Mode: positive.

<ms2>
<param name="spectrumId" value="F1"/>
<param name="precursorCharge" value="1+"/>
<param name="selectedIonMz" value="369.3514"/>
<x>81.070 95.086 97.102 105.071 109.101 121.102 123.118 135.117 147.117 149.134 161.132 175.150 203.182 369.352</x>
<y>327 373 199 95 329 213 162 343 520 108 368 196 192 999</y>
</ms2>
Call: Ion formula C27H45+; adduct and structure open. Class: Steroids and steroid derivatives. tR 9.9 min.
Peak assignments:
- 369.352 C27H45+ (precursor)
- 161.132 C12H17+
- 149.134 C11H17+
- 147.117 C11H15+
- 135.117 C10H15+
- 123.118 C9H15+
- 121.102 C9H13+
- 109.101 C8H13+
- 105.071 C8H9+
- 97.102 C7H13+
- 95.086 C7H11+
- 81.070 C6H9+

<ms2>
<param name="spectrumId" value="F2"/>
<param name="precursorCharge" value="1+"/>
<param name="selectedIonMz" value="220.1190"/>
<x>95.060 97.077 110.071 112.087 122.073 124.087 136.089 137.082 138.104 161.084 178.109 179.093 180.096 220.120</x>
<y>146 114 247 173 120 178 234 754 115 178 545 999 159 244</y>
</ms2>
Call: Ion formula C10H14N5O+; adduct and structure open. tR 9.8 min.
Peak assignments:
- 220.120 C10H14N5O+ (precursor)
- 179.093 C8H11N4O+
- 178.109 C8H12N5+
- 137.082 C6H9N4+
- 124.087 C6H10N3+
- 112.087 C5H10N3+
- 110.071 C5H8N3+
- 97.077 C5H9N2+
- 95.060 C5H7N2+

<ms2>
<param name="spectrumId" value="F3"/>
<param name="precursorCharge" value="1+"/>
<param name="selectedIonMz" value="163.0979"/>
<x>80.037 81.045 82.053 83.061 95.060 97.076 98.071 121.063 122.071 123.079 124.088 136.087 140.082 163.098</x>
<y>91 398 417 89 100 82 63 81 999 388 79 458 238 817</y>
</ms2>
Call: Ion formula C8H11N4+; adduct and structure open. tR 10.0 min.
Peak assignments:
- 163.098 C8H11N4+ (precursor)
- 136.087 C7H10N3+
- 124.088 C6H10N3+
- 122.071 C6H8N3+
- 98.071 C4H8N3+
- 97.076 C5H9N2+
- 95.060 C5H7N2+
- 83.061 C4H7N2+
- 81.045 C4H5N2+

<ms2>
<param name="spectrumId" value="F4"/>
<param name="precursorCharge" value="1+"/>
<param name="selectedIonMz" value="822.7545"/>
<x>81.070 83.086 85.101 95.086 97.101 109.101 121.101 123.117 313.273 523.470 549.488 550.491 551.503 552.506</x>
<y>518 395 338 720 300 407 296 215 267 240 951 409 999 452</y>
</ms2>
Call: Level 3: TG 48:1 | C51H96O6 | [M+NH4]+. tR 9.9 min.
Peak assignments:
- 551.503 C35H67O4+
- 549.488 C35H65O4+
- 523.470 C33H63O4+
- 313.273 C19H37O3+
- 123.117 C9H15+
- 121.101 C9H13+
- 109.101 C8H13+
- 97.101 C7H13+
- 95.086 C7H11+
- 85.101 C6H13+
- 83.086 C6H11+
- 81.070 C6H9+

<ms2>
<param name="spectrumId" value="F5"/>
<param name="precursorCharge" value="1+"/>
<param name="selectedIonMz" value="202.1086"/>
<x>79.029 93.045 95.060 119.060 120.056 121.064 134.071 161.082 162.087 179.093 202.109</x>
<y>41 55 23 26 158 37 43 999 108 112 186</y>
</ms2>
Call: Ion formula C10H12N5+; adduct and structure open. tR 9.9 min.
Peak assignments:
- 202.109 C10H12N5+ (precursor)
- 161.082 C8H9N4+
- 134.071 C7H8N3+
- 120.056 C6H6N3+
- 93.045 C5H5N2+
- 79.029 C4H3N2+

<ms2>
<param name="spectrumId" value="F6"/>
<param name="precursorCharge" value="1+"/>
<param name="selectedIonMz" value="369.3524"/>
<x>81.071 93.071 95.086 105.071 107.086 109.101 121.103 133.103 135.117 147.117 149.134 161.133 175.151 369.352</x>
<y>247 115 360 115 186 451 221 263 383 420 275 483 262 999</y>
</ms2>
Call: Ion formula C27H45+; adduct and structure open. Class: Steroids and steroid derivatives. tR 9.8 min.
Peak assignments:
- 369.352 C27H45+ (precursor)
- 161.133 C12H17+
- 147.117 C11H15+
- 135.117 C10H15+
- 133.103 C10H13+
- 121.103 C9H13+
- 109.101 C8H13+
- 107.086 C8H11+
- 105.071 C8H9+
- 95.086 C7H11+
- 93.071 C7H9+
- 81.071 C6H9+

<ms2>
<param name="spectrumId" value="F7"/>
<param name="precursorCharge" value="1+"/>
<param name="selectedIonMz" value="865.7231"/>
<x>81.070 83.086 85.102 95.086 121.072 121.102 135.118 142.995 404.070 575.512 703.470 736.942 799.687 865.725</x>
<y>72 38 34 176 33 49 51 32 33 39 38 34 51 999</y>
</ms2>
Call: Ion formula probably C54H98NaO6+. tR 9.9 min.
Peak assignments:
- 865.725 C54H98NaO6+ (precursor)
- 575.512 C39H68NaO+
- 142.995 C3H4NaO5+
- 135.118 C10H15+
- 121.102 C9H13+
- 95.086 C7H11+
- 85.102 C6H13+
- 83.086 C6H11+
- 81.070 C6H9+

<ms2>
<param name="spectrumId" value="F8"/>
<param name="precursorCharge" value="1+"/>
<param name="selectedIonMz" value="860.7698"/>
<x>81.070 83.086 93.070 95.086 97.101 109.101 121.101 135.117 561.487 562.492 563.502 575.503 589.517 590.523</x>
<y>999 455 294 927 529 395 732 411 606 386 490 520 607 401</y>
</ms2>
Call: Ion formula C54H102NO6+; adduct and structure open. Class: Glycerolipids. tR 9.9 min.
Peak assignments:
- 589.517 C38H69O4+
- 575.503 C37H67O4+
- 563.502 C36H67O4+
- 561.487 C36H65O4+
- 135.117 C10H15+
- 121.101 C9H13+
- 109.101 C8H13+
- 97.101 C7H13+
- 95.086 C7H11+
- 93.070 C7H9+
- 83.086 C6H11+
- 81.070 C6H9+

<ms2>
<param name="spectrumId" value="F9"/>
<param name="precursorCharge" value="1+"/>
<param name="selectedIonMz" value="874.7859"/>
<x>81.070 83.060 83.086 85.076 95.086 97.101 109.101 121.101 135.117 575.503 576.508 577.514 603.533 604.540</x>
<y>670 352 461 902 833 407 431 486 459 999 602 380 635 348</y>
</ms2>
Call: Ion formula C55H104NO6+; adduct and structure open. Class: Glycerolipids. tR 10.0 min.
Peak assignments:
- 603.533 C39H71O4+
- 577.514 C37H69O4+
- 575.503 C37H67O4+
- 135.117 C10H15+
- 121.101 C9H13+
- 109.101 C8H13+
- 97.101 C7H13+
- 95.086 C7H11+
- 83.086 C6H11+
- 81.070 C6H9+

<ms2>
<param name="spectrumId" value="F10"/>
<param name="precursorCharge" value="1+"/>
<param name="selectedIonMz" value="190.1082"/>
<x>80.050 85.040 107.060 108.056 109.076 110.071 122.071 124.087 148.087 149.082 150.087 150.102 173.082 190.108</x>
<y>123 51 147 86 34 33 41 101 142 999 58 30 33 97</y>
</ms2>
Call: Ion formula C9H12N5+; adduct and structure open. tR 9.9 min.
Peak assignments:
- 190.108 C9H12N5+ (precursor)
- 149.082 C7H9N4+
- 148.087 C8H10N3+
- 124.087 C6H10N3+
- 122.071 C6H8N3+
- 108.056 C5H6N3+
- 107.060 C6H7N2+
- 80.050 C5H6N+

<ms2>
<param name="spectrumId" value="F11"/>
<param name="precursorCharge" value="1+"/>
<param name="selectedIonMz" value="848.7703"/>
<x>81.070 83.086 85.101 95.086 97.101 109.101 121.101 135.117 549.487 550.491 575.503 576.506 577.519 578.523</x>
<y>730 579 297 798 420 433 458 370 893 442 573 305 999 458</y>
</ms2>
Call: [M+NH4]+ of TG 50:2, C53H98O6 (rule-based lipid annotation). tR 9.9 min.
Peak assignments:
- 577.519 C37H69O4+
- 575.503 C37H67O4+
- 549.487 C35H65O4+
- 135.117 C10H15+
- 121.101 C9H13+
- 109.101 C8H13+
- 97.101 C7H13+
- 95.086 C7H11+
- 85.101 C6H13+
- 83.086 C6H11+
- 81.070 C6H9+

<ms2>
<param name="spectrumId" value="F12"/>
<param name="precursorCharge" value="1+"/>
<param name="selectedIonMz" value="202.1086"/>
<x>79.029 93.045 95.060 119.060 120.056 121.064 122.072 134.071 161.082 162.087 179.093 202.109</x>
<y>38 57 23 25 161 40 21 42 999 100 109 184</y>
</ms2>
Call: Ion formula C10H12N5+; adduct and structure open. tR 10.0 min.
Peak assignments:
- 202.109 C10H12N5+ (precursor)
- 161.082 C8H9N4+
- 134.071 C7H8N3+
- 120.056 C6H6N3+
- 93.045 C5H5N2+

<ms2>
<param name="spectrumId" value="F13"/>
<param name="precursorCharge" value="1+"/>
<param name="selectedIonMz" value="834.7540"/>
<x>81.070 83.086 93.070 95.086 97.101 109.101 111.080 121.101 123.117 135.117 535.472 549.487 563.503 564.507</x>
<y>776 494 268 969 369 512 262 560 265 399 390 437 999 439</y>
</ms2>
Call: Level 3: TG 49:2 | C52H96O6 | [M+NH4]+. tR 9.9 min.
Peak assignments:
- 563.503 C36H67O4+
- 549.487 C35H65O4+
- 535.472 C34H63O4+
- 135.117 C10H15+
- 123.117 C9H15+
- 121.101 C9H13+
- 111.080 C7H11O+
- 109.101 C8H13+
- 97.101 C7H13+
- 95.086 C7H11+
- 93.070 C7H9+
- 83.086 C6H11+
- 81.070 C6H9+

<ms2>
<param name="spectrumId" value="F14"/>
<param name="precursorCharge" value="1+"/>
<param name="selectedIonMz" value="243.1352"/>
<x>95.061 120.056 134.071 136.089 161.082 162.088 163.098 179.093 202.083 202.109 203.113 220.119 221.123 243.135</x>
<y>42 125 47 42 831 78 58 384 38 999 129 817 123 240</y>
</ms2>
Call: Ion formula C12H15N6+; adduct and structure open. This ion alone may not settle the call. tR 9.9 min.
Peak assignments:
- 243.135 C12H15N6+ (precursor)
- 202.109 C10H12N5+
- 163.098 C8H11N4+
- 161.082 C8H9N4+
- 134.071 C7H8N3+
- 120.056 C6H6N3+
- 95.061 C5H7N2+

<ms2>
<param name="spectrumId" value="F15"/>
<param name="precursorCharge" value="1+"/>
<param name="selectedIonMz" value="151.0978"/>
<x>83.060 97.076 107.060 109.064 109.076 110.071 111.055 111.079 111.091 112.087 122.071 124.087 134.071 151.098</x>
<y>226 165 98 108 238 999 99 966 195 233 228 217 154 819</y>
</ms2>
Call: Ion formula C7H11N4+; adduct and structure open. tR 9.9 min.
Peak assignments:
- 151.098 C7H11N4+ (precursor)
- 134.071 C7H8N3+
- 124.087 C6H10N3+
- 122.071 C6H8N3+
- 112.087 C5H10N3+
- 111.091 C6H11N2+
- 110.071 C5H8N3+
- 109.076 C6H9N2+
- 107.060 C6H7N2+
- 97.076 C5H9N2+
- 83.060 C4H7N2+

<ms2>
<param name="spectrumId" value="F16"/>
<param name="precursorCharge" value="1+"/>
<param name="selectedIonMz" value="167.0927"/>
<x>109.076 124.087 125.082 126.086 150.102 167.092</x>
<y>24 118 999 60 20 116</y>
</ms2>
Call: Likely formula C7H10N4O ([M+H]+, ion C7H11N4O+). Class: Organonitrogen compounds. tR 9.9 min.
Peak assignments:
- 167.092 C7H11N4O+ (precursor)
- 125.082 C5H9N4+
- 124.087 C6H10N3+
Possible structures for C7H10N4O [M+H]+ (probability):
- CC(=O)Nc1nc(C)nc(C)n1 (in silico): 0.06
- CC(=O)Nc1nnc(C)c(C)n1 (in silico): 0.05
- N-[6-(methylamino)pyrimidin-4-yl]acetamide, CNc1cc(NC(C)=O)ncn1: 0.04
- none of these: 0.85

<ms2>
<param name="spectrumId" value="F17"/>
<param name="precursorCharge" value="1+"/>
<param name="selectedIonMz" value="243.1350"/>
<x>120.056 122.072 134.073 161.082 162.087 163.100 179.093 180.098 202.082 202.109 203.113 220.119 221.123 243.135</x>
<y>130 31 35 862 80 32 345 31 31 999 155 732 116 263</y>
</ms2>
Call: Ion formula C12H15N6+; adduct and structure open. This ion alone may not settle the call. tR 10.0 min.
Peak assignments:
- 243.135 C12H15N6+ (precursor)
- 202.109 C10H12N5+
- 161.082 C8H9N4+
- 120.056 C6H6N3+

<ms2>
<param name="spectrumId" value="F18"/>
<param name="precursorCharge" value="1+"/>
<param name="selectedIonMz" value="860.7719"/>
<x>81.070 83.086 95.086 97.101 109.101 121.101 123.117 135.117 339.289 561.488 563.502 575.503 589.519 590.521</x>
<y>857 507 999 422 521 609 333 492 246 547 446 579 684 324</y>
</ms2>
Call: Ion formula C54H102NO6+; adduct and structure open. Class: Glycerolipids. tR 10.0 min.
Peak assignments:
- 589.519 C38H69O4+
- 575.503 C37H67O4+
- 563.502 C36H67O4+
- 561.488 C36H65O4+
- 339.289 C21H39O3+
- 135.117 C10H15+
- 123.117 C9H15+
- 121.101 C9H13+
- 109.101 C8H13+
- 97.101 C7H13+
- 95.086 C7H11+
- 83.086 C6H11+
- 81.070 C6H9+

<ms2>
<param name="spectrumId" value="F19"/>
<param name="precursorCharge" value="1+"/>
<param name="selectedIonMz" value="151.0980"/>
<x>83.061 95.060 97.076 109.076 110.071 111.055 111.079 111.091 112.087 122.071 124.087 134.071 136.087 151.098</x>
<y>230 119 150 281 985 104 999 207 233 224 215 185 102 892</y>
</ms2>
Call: Ion formula C7H11N4+; adduct and structure open. tR 9.8 min.
Peak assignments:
- 151.098 C7H11N4+ (precursor)
- 134.071 C7H8N3+
- 124.087 C6H10N3+
- 122.071 C6H8N3+
- 112.087 C5H10N3+
- 111.091 C6H11N2+
- 110.071 C5H8N3+
- 109.076 C6H9N2+
- 97.076 C5H9N2+
- 95.060 C5H7N2+
- 83.061 C4H7N2+

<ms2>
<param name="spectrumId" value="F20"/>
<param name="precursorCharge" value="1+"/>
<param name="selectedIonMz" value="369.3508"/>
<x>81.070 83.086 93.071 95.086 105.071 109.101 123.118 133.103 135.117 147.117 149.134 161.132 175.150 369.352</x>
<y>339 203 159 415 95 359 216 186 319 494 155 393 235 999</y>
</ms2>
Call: Ion formula C27H45+; adduct and structure open. Class: Steroids and steroid derivatives. tR 10.0 min.
Peak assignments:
- 369.352 C27H45+ (precursor)
- 161.132 C12H17+
- 149.134 C11H17+
- 147.117 C11H15+
- 135.117 C10H15+
- 133.103 C10H13+
- 123.118 C9H15+
- 109.101 C8H13+
- 105.071 C8H9+
- 95.086 C7H11+
- 93.071 C7H9+
- 83.086 C6H11+
- 81.070 C6H9+

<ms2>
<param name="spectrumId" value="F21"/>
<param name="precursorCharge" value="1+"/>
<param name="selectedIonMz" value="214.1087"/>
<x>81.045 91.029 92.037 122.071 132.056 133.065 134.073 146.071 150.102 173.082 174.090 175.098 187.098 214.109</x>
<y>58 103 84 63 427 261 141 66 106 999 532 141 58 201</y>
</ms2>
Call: Ion formula C11H12N5+; adduct and structure open. tR 10.0 min.
Peak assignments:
- 214.109 C11H12N5+ (precursor)
- 187.098 C10H11N4+
- 175.098 C9H11N4+
- 173.082 C9H9N4+
- 146.071 C8H8N3+
- 134.073 C7H8N3+
- 132.056 C7H6N3+
- 122.071 C6H8N3+
- 91.029 C5H3N2+
- 81.045 C4H5N2+

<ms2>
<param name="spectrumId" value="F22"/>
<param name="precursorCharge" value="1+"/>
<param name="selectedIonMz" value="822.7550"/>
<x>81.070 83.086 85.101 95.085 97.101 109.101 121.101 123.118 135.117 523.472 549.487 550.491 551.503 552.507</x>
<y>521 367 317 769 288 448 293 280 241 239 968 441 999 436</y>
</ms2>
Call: triacylglycerol; TG 48:1; C51H96O6; [M+NH4]+. tR 9.8 min.
Peak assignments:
- 551.503 C35H67O4+
- 549.487 C35H65O4+
- 523.472 C33H63O4+
- 135.117 C10H15+
- 123.118 C9H15+
- 121.101 C9H13+
- 109.101 C8H13+
- 97.101 C7H13+
- 95.085 C7H11+
- 85.101 C6H13+
- 83.086 C6H11+
- 81.070 C6H9+

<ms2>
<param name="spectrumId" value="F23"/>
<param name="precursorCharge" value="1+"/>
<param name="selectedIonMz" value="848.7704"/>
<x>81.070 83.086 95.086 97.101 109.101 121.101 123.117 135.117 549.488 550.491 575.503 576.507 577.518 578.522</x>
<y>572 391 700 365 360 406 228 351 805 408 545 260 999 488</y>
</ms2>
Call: [M+NH4]+ of TG 50:2, C53H98O6 (rule-based lipid annotation). Sum composition; the individual chains are not resolved. tR 9.8 min.
Peak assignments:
- 577.518 C37H69O4+
- 575.503 C37H67O4+
- 549.488 C35H65O4+
- 135.117 C10H15+
- 123.117 C9H15+
- 121.101 C9H13+
- 109.101 C8H13+
- 97.101 C7H13+
- 95.086 C7H11+
- 83.086 C6H11+
- 81.070 C6H9+

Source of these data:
Instrument: Q Exactive
Run type: blank
Study: hair follicles propimycin detection
